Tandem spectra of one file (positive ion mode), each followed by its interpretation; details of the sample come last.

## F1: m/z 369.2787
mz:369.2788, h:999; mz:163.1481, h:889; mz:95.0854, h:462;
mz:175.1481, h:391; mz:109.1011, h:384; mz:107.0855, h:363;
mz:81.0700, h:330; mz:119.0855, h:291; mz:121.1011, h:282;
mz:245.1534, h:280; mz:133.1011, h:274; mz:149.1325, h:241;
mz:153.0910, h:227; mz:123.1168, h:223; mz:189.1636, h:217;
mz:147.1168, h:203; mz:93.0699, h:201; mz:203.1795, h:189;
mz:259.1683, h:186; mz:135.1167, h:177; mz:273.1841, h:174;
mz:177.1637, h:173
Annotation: Composition C25H37O2+; not identified further. Class: Prenol lipids. RT = 4.7 min

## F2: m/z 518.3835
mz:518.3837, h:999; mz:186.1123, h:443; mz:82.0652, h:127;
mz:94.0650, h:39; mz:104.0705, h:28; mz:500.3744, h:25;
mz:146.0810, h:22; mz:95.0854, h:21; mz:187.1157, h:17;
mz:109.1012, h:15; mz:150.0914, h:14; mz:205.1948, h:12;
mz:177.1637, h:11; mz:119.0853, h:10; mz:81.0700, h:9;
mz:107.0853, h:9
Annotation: Composition C31H52NO5+; not identified further. RT = 4.6 min

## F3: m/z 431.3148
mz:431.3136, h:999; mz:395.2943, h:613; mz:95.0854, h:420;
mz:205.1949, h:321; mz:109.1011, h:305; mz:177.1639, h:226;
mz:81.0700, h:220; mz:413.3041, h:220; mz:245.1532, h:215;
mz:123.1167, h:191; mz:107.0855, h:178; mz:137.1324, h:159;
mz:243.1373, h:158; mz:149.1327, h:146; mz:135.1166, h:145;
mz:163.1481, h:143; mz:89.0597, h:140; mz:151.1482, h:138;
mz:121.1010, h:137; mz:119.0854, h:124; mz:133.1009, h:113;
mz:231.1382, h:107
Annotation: Ion C27H43O4+, likely [M+H]+ of C27H42O4; structure open. RT = 4.7 min

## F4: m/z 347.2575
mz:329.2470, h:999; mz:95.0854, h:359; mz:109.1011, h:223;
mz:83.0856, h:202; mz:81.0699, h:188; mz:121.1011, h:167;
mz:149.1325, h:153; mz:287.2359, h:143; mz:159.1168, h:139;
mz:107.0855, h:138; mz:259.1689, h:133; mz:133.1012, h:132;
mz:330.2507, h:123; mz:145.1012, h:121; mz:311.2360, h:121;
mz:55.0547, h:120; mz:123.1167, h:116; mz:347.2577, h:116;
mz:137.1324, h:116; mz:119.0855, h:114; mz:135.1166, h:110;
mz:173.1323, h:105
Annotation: Fragments: 329.2470 C22H33O2+, 109.1011 C8H13+, 95.0854 C7H11+. Composition C22H35O3+; not identified further. RT = 4.7 min

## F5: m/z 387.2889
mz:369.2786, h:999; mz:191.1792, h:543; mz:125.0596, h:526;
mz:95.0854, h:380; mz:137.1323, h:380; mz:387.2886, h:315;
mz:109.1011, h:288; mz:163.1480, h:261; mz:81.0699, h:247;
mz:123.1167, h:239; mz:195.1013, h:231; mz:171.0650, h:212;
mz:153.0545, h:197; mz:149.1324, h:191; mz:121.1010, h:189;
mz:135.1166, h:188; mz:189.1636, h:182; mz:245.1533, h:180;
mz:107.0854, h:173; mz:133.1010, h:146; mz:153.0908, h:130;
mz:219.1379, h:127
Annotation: Fragments: 369.2786 C25H37O2+, 191.1792 C14H23+, 125.0596 C7H9O2+. Composition C25H39O3+; not identified further. RT = 4.7 min

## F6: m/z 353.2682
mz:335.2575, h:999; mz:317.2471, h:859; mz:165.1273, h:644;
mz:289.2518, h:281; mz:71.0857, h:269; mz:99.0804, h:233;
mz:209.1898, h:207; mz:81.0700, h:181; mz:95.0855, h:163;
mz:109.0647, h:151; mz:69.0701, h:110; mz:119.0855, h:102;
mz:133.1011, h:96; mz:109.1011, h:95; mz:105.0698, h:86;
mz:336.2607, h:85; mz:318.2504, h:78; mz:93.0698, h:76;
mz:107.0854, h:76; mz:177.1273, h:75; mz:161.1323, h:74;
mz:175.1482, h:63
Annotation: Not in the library, but it fragments like FA 18:2;O offset by +56.0262 = +C3H4O. So [M+H]+ of C21H36O4. The formula is firmer than the structure. RT = 4.6 min

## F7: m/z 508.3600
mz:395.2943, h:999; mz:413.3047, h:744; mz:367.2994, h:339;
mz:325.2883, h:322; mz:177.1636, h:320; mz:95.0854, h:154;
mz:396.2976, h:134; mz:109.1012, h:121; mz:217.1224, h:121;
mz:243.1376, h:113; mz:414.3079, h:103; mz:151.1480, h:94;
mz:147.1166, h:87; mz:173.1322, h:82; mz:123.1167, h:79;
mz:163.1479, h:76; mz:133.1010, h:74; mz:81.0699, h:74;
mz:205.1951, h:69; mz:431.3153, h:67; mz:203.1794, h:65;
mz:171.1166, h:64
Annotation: Ion C29H50NO6+, likely [M+NH4]+ of C29H46O6; structure open. RT = 4.6 min

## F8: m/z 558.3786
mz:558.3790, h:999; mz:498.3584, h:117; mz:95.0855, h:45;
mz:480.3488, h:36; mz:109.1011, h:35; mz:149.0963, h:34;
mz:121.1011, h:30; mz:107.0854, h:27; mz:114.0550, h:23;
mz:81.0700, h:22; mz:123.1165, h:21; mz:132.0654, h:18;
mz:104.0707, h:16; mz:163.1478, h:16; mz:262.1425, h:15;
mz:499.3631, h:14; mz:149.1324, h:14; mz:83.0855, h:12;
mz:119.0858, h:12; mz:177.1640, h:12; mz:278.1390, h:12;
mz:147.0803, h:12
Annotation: Ion C33H52NO6+, likely [M+H]+ of C33H51NO6; structure open. RT = 4.6 min

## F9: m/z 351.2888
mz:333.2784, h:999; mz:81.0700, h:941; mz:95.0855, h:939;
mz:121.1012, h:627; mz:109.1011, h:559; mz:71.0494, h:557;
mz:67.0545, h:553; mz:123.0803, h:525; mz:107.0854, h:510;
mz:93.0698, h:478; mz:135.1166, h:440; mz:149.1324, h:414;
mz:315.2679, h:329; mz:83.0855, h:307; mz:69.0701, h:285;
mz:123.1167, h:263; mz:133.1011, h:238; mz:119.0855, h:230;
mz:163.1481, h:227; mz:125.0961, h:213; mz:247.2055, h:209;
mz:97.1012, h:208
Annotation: Fragments: 333.2784 C22H37O2+, 95.0855 C7H11+, 81.0700 C6H9+. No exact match. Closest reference: FA 18:2;O ([M+H]+ 297.2424), shifted by +54.0470 (+C4H6). Formula C22H38O3, [M+H]+. Treat the relationship as a lead only. RT = 4.6 min

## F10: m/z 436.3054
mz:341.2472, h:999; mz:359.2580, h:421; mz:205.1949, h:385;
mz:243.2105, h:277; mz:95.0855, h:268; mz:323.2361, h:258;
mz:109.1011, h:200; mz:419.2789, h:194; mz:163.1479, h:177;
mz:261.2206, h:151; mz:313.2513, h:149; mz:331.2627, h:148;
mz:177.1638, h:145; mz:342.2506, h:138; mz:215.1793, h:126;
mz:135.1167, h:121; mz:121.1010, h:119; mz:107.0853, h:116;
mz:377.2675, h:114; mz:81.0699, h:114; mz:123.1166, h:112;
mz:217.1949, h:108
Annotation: Composition C25H42NO5+; not identified further. RT = 4.7 min

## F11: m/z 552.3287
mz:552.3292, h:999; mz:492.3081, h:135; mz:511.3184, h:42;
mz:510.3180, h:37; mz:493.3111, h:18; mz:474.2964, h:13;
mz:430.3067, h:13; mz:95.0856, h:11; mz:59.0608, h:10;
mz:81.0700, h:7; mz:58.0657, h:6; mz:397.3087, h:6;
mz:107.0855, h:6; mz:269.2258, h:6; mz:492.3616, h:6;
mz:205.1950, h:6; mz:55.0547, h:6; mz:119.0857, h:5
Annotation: Ion C31H47NNaO6+, likely [M+Na]+ of C31H47NO6; structure open. Class: Steroids and steroid derivatives. RT = 4.6 min.
Ranked candidates for C31H47NO6 [M+Na]+: CC(=O)OC1CC2(C)C(CC(O)C3C4(C)CCC(=NO)C(C)C4CCC32C)C1=C(CCC=C(C)C)C(=O)O, p=12%; CC(=O)OC1C(=C(C=CC=C(C)C)C(=O)O)C2CC(O)C3C4(C)CCC(O)C(C)C4CCC3(C)C2(C)C1N, p=7%; CC(=O)OC1CC2(C)C(C1=C(C=CC=C(C)C)C(=O)O)C(N)C(O)C1C3(C)CCC(O)C(C)C3CCC12C, p=5%; CC(=O)OC1CCC2(C)C(=CCC3C2CCC2(C)C3CC(OC(C)=O)C2C(C)C(=O)CCC(C)C=NO)C1, p=3%; not listed, p=73%

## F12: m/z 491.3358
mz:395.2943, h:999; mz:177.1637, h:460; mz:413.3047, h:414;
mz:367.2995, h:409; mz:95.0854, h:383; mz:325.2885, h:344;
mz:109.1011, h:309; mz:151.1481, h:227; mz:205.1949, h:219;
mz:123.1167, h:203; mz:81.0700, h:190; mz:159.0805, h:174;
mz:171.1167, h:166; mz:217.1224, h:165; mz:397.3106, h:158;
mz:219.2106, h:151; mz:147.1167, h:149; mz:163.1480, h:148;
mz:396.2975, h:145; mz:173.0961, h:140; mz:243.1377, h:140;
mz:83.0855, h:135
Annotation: Ion C29H47O6+, likely [M+H]+ of C29H46O6; structure open. Another ion of the same compound would help confirm this. RT = 4.6 min

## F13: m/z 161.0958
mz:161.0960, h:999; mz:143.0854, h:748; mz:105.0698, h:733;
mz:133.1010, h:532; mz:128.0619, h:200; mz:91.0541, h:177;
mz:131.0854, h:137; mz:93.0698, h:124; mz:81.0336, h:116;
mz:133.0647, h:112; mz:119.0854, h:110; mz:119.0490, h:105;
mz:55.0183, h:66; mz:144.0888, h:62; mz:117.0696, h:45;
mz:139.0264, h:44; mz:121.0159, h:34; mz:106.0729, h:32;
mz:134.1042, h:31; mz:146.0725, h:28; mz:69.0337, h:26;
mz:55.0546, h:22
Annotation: Composition C11H13O+; not identified further. RT = 4.7 min

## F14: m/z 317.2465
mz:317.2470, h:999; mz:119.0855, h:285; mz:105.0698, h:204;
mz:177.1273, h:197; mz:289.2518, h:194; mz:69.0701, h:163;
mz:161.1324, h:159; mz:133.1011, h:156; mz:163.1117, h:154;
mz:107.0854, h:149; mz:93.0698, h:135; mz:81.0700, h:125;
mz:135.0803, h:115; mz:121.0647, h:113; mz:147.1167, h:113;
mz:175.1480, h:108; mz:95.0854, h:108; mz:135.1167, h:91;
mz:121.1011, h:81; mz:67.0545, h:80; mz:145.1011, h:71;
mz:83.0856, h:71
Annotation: Composition C21H33O2+; not identified further. RT = 4.6 min

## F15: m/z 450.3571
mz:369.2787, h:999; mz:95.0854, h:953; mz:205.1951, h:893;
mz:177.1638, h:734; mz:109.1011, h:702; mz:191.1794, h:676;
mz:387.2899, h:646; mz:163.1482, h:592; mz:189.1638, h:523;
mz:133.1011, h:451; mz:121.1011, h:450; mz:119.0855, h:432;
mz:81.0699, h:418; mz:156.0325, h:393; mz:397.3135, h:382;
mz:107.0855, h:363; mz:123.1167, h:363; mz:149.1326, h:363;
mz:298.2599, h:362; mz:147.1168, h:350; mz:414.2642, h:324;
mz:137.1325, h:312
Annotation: Ion C27H48NO4+, likely [M+NH4]+ of C27H44O4; structure open. RT = 4.7 min

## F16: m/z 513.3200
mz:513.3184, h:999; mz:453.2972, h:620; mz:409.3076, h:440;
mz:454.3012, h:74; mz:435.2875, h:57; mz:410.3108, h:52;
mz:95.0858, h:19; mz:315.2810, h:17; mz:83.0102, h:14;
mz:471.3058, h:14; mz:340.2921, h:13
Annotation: Peaks explained: 453.2972 C27H42NaO4+, 409.3076 C26H42NaO2+. Ion C29H46NaO6+, likely [M+Na]+ of C29H46O6; structure open. RT = 4.6 min

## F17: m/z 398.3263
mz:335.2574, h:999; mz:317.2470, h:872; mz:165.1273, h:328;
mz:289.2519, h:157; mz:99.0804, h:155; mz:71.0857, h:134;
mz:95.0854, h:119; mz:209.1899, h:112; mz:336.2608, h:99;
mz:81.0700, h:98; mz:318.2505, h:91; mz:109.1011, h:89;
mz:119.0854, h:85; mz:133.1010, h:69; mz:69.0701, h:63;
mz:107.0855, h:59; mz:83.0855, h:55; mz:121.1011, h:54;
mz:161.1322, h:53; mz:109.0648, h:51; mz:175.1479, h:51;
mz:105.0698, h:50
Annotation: Ion C23H44NO4+, likely [M+NH4]+ of C23H40O4; structure open. RT = 4.7 min

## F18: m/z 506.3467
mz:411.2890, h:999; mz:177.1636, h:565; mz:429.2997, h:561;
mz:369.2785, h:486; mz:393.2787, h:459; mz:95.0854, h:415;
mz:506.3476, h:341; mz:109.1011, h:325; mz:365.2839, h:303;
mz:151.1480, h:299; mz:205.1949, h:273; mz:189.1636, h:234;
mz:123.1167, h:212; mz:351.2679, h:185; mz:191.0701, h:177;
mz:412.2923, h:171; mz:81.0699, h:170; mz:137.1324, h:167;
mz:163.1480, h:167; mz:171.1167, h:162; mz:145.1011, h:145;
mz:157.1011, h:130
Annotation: Ion C29H48NO6+, likely [M+NH4]+ of C29H44O6; structure open. RT = 4.7 min

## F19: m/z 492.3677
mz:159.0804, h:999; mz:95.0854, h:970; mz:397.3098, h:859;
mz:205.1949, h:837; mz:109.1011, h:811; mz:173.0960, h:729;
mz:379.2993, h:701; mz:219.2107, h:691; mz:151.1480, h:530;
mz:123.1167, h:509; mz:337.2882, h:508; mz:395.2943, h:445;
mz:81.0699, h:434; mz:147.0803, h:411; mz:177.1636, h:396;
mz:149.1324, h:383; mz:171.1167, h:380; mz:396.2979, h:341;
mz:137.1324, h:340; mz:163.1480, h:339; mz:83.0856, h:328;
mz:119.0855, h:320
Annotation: Peaks explained: 397.3098 C27H41O2+, 205.1949 C15H25+, 159.0804 C11H11O+, 95.0854 C7H11+. Ion C29H50NO5+, likely [M+NH4]+ of C29H46O5; structure open. RT = 4.6 min

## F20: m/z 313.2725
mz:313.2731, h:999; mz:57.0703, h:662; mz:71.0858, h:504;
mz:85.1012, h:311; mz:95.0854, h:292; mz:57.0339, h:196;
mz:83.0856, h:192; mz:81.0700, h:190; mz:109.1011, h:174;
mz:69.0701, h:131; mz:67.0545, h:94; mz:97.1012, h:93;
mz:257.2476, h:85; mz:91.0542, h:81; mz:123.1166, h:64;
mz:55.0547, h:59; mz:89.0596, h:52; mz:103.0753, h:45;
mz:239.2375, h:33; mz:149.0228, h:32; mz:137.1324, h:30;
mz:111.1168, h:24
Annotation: Composition C19H37O3+; not identified further. Class: Glycerolipids. RT = 4.6 min

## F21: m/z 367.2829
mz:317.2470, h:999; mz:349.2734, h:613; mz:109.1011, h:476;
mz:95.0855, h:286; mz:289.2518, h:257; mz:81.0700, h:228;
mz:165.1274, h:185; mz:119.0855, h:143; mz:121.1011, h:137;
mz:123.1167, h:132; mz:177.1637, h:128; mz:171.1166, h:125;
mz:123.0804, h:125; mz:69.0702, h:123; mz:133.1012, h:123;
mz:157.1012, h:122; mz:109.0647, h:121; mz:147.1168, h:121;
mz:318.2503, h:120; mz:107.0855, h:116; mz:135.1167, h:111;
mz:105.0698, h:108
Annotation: Composition C22H39O4+; not identified further. RT = 4.6 min

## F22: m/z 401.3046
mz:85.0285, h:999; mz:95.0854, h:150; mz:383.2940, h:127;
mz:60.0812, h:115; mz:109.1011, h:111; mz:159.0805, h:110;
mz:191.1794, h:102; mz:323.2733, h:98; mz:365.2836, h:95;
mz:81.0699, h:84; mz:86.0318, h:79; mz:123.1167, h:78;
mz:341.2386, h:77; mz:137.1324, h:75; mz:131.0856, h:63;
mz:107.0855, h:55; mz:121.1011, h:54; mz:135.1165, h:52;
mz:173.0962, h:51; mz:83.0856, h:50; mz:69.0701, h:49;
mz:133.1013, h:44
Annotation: Composition C26H41O3+; not identified further. RT = 4.6 min

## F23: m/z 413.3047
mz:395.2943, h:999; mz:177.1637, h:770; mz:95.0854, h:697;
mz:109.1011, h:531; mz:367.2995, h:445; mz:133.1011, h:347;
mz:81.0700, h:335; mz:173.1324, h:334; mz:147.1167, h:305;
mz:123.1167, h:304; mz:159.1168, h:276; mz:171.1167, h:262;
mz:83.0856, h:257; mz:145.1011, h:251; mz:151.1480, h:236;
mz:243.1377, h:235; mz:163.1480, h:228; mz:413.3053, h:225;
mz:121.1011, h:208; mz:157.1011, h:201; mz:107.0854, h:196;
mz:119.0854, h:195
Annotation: Fragments: 395.2943 C27H39O2+, 367.2995 C26H39O+, 177.1637 C13H21+, 133.1011 C10H13+, 109.1011 C8H13+, 95.0854 C7H11+. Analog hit: alphitolic acid | C=C(C)C1CCC2(C(=O)O)CCC3(C)C(CCC4C5(C)CC(O)C(O)C(C)(C)C5CCC43C)C12 | [M+H-H2O]+ | delta -42.0470 | -C3H6. Ion formula C27H41O3+. The formula is firmer than the structure. RT = 4.6 min

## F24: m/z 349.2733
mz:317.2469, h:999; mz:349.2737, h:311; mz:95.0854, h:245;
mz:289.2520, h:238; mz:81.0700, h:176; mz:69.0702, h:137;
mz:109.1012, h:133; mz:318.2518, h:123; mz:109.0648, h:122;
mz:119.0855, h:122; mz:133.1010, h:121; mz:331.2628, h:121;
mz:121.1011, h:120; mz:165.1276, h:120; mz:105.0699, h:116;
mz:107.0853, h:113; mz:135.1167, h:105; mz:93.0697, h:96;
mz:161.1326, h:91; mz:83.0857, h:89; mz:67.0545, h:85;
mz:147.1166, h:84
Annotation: Main product ions: 317.2469 C21H33O2+, 95.0854 C7H11+. Composition C22H37O3+; not identified further. Possibly an in-source product of F21. RT = 4.6 min

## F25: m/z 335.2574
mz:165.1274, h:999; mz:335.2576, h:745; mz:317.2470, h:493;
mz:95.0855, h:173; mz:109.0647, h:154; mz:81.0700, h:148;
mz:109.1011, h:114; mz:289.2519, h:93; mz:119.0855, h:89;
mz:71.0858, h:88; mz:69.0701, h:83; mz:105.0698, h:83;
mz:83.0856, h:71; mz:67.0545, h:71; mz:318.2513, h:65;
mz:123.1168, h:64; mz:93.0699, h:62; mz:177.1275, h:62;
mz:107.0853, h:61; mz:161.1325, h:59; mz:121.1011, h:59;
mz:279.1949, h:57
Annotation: Assigned ions: 317.2470 C21H33O2+, 165.1274 C11H17O+, 95.0855 C7H11+. Composition C21H35O3+; not identified further. RT = 4.7 min

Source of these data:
Source given for the study: environmental samples
Acquired on: Q Exactive
Preparation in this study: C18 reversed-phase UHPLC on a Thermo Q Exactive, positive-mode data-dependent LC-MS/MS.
Sample: method: C18 reversed-phase UHPLC, Q Exactive, positive mode
Dataset: EMP 500 Metabolomics
